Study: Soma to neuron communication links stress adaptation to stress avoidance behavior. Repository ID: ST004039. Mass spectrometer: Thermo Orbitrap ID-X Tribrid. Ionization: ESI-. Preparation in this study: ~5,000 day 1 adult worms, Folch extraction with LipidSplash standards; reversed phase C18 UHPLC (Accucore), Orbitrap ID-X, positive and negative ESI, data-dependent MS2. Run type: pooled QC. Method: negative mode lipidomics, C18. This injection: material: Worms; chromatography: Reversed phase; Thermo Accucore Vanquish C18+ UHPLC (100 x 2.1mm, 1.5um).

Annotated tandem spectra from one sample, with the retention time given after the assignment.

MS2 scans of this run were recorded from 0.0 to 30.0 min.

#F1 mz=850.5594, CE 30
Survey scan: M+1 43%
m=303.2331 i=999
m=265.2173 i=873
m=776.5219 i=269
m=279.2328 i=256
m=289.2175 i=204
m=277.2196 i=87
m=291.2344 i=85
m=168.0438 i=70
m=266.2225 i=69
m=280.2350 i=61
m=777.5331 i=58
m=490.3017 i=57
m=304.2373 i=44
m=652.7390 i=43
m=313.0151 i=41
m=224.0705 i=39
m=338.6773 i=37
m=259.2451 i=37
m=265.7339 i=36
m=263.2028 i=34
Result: [M+CH3COO]- of PC 17:2_20:4, C45H78NO8P (rule-based lipid annotation). Elutes at 473 s.
Annotated peaks: 168.0438 = C4H11NO4P- | 265.2173 = C17H29O2- | 279.2328 = C18H31O2- | 289.2175 = C19H29O2- | 303.2331 = C20H31O2- | 776.5219 = C44H75NO8P- (C3H6O2 lost)

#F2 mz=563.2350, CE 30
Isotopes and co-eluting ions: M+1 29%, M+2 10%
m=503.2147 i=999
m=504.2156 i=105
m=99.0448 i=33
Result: Precursor ion composition C32H33F2N2O5-; no structure assigned. Elutes at 430 s.
Annotated peaks: 503.2147 = C30H29F2N2O3- (C2H4O2 lost)

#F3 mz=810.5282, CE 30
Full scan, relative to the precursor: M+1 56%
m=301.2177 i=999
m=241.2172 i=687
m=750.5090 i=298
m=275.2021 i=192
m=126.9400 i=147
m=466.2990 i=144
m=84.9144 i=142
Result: phosphatidylcholine; PC 15:0_20:5; C43H76NO8P; [M+HCOO]-. Elutes at 487 s.
Annotated peaks: 241.2172 = C15H29O2- | 275.2021 = C18H27O2- | 301.2177 = C20H29O2- | 750.5090 = C42H73NO8P- (C2H4O2 lost)

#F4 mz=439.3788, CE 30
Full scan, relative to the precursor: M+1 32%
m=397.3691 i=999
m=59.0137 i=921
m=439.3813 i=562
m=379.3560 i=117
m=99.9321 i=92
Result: The ion is C27H51O4-. Likely class: Fatty Acyls. (p = 1.00). Elutes at 486 s.
Annotated peaks: 59.0137 = C2H3O2- | 397.3691 = C25H49O3- (C2H2O lost) | 439.3813 = C27H51O4- precursor

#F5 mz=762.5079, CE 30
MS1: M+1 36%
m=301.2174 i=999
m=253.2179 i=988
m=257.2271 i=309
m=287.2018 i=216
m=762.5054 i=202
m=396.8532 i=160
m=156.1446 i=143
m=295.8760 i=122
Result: Ion C43H73NO8P-, likely [M-H]- of C43H74NO8P; structure open. Likely class: Glycerophospholipids. (p = 0.98). Elutes at 476 s.
Chance of each structure for C43H74NO8P [M-H]-: 0.30 CCC=CCC=CCC=CCC=CCC=CCCCC(=O)OC(COC(=O)CCCCCCCC=CCCCCCC)COP(=O)(O)OCCN(C)C | 0.18 CCC=CCC=CCC=CCC=CCC=CCCCC(=O)OCC(COP(=O)(O)OCCN(C)C)OC(=O)CCCCCCCC=CCCCCCC | 0.52 other
Annotated peaks: 253.2179 = C16H29O2- | 257.2271 = C19H29- | 287.2018 = C19H27O2- | 301.2174 = C20H29O2- | 762.5054 = C43H73NO8P- precursor

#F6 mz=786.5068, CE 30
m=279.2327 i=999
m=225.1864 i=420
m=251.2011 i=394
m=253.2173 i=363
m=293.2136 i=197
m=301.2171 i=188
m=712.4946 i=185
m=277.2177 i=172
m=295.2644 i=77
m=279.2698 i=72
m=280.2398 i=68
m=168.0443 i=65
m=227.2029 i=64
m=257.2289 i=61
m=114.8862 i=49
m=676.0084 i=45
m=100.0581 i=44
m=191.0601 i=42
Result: Ion C45H73NO8P-, likely [M-H]- of C45H74NO8P; structure open. Likely class: Glycerophospholipids. (p = 0.97). Elutes at 445 s.
Chance of each structure for C45H74NO8P [M-H]-: 0.21 CCC=CCC=CCC=CCC=CCC=CCCCC(=O)OC(COC(=O)CCCCCCCC=CCC=CCC=CCC)COP(=O)(O)OCCN(C)C | 0.14 CCC=CCC=CCC=CCC=CCC=CCCCC(=O)OCC(COP(=O)(O)OCCN(C)C)OC(=O)CCCCCCCC=CCC=CCC=CCC | 0.65 other
Annotated peaks: 225.1864 = C14H25O2- | 251.2011 = C16H27O2- | 253.2173 = C16H29O2- | 277.2177 = C18H29O2- | 279.2327 = C18H31O2- | 279.2698 = C19H35O- | 295.2644 = C19H35O2- | 301.2171 = C20H29O2-

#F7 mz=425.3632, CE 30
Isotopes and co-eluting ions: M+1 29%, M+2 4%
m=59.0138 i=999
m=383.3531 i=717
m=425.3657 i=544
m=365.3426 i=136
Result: The ion is C26H49O4-. Likely class: Fatty Acyls. (p = 1.00). Elutes at 430 s.
Annotated peaks: 59.0138 = C2H3O2- | 365.3426 = C24H45O2- (C2H4O2 lost) | 383.3531 = C24H47O3- (C2H2O lost) | 425.3657 = C26H49O4- precursor

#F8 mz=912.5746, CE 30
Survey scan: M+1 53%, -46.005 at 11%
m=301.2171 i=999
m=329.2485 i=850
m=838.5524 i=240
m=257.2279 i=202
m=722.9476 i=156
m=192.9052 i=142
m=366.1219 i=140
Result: The ion is C52H83NO10P-. Likely class: Glycerophospholipids. (p = 0.94). Elutes at 471 s.
Annotated peaks: 257.2279 = C19H29- | 301.2171 = C20H29O2- | 329.2485 = C22H33O2- | 838.5524 = C50H79O8P-•

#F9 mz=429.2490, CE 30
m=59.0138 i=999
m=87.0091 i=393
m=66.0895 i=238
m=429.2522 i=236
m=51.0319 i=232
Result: The ion is C22H37O8-. (p = 0.90). Elutes at 470 s.
Annotated peaks: 59.0138 = C2H3O2- | 87.0091 = C3H3O3- | 429.2522 = C22H37O8- precursor

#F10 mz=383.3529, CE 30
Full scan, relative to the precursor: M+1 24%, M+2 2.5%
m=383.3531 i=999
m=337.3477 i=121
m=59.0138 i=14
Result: The ion is C24H47O3-. Likely class: Fatty Acyls. (p = 1.00). Elutes at 434 s.
Annotated peaks: 59.0138 = C2H3O2- | 337.3477 = C23H45O- (CH2O2 lost) | 383.3531 = C24H47O3- precursor

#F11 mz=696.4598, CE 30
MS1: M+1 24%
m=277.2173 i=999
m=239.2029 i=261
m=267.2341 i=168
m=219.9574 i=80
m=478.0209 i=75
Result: Best ion formula, uncertain: C38H67NO8P-. Elutes at 484 s.
Annotated peaks: 277.2173 = C18H29O2-

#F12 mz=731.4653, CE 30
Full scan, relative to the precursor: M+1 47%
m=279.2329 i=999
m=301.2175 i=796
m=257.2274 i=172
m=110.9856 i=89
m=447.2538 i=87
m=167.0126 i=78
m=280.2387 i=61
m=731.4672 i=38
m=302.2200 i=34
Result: Ion C42H68O8P-, likely [M-H]- of C42H69O8P; structure open. Likely class: Glycerophospholipids. (p = 0.99). Elutes at 431 s.
Chance of each structure for C42H69O8P [M-H]-: 0.46 CCC=CCC=CCC=CCC=CCC=CCCCC(=O)OC(COC(=O)CCCCCCCC=CCC=CCCCCC)COP(=O)(O)OC | 0.06 CCC=CCC=CCC=CCC=CCC=CCCCC(=O)OCC(COP(=O)(O)OC)OC(=O)CCCCCCCC=CCC=CCCCCC (in silico) | 0.48 other
Annotated peaks: 110.9856 = CH4O4P- | 257.2274 = C19H29- | 279.2329 = C18H31O2- | 301.2175 = C20H29O2- | 731.4672 = C42H68O8P- precursor

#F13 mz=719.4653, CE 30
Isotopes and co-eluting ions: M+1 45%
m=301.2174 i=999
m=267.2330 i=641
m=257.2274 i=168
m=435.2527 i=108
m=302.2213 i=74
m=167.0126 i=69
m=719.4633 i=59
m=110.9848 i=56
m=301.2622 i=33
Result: Ion C41H68O8P-, likely [M-H]- of C41H69O8P; structure open. Likely class: Glycerophospholipids. (p = 1.00). Elutes at 475 s.
Chance of each structure for C41H69O8P [M-H]-: 0.49 CCC=CCC=CCC=CCC=CCC=CCCCC(=O)OC(COC(=O)CCCCCCCC=CCCCCCCC)COP(=O)(O)OC | 0.03 CCC=CCC=CCC=CCC=CCCCCC(=O)OC(COC(=O)CCCCCCCC=CCC=CCCCCCC)COP(=O)(O)OC | 0.03 CCC=CCC=CCC=CCC=CCC=CCCCC(=O)OCC(COP(=O)(O)OC)OC(=O)CCCCCCCC=CCCCCCCC (in silico) | 0.45 other
Annotated peaks: 110.9848 = CH4O4P- | 257.2274 = C19H29- | 267.2330 = C17H31O2- | 301.2174 = C20H29O2- | 435.2527 = C21H40O7P- | 719.4633 = C41H68O8P- precursor

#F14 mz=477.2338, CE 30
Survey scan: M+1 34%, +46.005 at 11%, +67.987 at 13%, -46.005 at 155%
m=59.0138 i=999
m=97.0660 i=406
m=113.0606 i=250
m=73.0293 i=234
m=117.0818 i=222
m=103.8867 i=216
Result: The ion is C22H37O11-. (p = 0.96). Elutes at 433 s.
Annotated peaks: 59.0138 = C2H3O2- | 73.0293 = C3H5O2- | 97.0660 = C6H9O- | 113.0606 = C6H9O2-

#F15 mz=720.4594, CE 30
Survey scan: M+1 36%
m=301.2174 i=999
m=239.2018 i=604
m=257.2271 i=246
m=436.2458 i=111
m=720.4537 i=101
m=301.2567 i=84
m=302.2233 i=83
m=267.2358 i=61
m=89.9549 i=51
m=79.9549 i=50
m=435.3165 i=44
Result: Ion C40H67NO8P-, likely [M-H]- of C40H68NO8P; structure open. Likely class: Glycerophospholipids. (p = 0.99). Elutes at 453 s.
Annotated peaks: 239.2018 = C15H27O2- | 257.2271 = C19H29- | 301.2174 = C20H29O2- | 436.2458 = C20H39NO7P- | 720.4537 = C40H67NO8P- precursor

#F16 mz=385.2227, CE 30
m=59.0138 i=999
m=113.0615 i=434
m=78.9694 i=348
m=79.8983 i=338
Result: The ion is C20H33O7-. (p = 0.90). Elutes at 440 s.
Annotated peaks: 59.0138 = C2H3O2- | 113.0615 = C6H9O2-

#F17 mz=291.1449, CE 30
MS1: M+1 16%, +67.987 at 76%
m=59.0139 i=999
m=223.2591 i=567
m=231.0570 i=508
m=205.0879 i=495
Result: The ion is C13H23O7-. Another ion of the same compound would help confirm this. (p = 0.93). Elutes at 421 s.
Annotated peaks: 59.0139 = C2H3O2- | 205.0879 = C12H13O3- (CH10O4 lost)

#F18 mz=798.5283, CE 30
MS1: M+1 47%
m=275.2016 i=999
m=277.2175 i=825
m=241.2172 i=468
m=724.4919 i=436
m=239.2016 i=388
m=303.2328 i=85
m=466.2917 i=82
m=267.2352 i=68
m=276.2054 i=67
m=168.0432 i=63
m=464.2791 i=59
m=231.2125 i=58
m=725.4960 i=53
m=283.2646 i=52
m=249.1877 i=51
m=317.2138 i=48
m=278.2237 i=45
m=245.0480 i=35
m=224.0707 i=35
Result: Fragments are those of a phosphatidylcholine. Mass fits PC 33:4, C41H74NO8P, as [M+CH3COO]-. Only the total of carbons and double bonds is known. Elutes at 448 s.
Annotated peaks: 168.0432 = C4H11NO4P- | 231.2125 = C17H27- | 239.2016 = C15H27O2- | 241.2172 = C15H29O2- | 275.2016 = C18H27O2- | 277.2175 = C18H29O2- | 283.2646 = C18H35O2- | 303.2328 = C20H31O2- | 464.2791 = C22H43NO7P- | 724.4919 = C40H71NO8P- (C3H6O2 lost)

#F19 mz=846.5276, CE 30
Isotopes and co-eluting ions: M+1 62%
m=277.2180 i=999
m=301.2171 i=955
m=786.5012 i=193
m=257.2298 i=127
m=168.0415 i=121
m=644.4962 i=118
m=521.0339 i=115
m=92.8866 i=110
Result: Ion C47H77NO10P-, likely [M+HCOO]- of C46H76NO8P; structure open. Likely class: Glycerophospholipids. (p = 0.98). Elutes at 422 s.
Annotated peaks: 277.2180 = C18H29O2- | 301.2171 = C20H29O2-

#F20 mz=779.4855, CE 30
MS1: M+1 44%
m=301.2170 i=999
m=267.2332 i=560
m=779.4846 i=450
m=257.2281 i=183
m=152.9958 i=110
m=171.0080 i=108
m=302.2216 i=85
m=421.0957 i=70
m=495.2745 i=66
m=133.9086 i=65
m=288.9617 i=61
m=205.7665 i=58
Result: Level 3: PG 17:1_20:5 | C43H73O10P | [M-H]-. Elutes at 438 s.
Annotated peaks: 152.9958 = C3H6O5P- | 257.2281 = C19H29- | 267.2332 = C17H31O2- | 301.2170 = C20H29O2- | 779.4846 = C43H72O10P- precursor

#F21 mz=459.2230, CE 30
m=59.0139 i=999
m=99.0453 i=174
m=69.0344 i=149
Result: The ion is C22H35O10-. (p = 0.91). Elutes at 421 s.
Annotated peaks: 59.0139 = C2H3O2- | 69.0344 = C4H5O- | 99.0453 = C5H7O2-
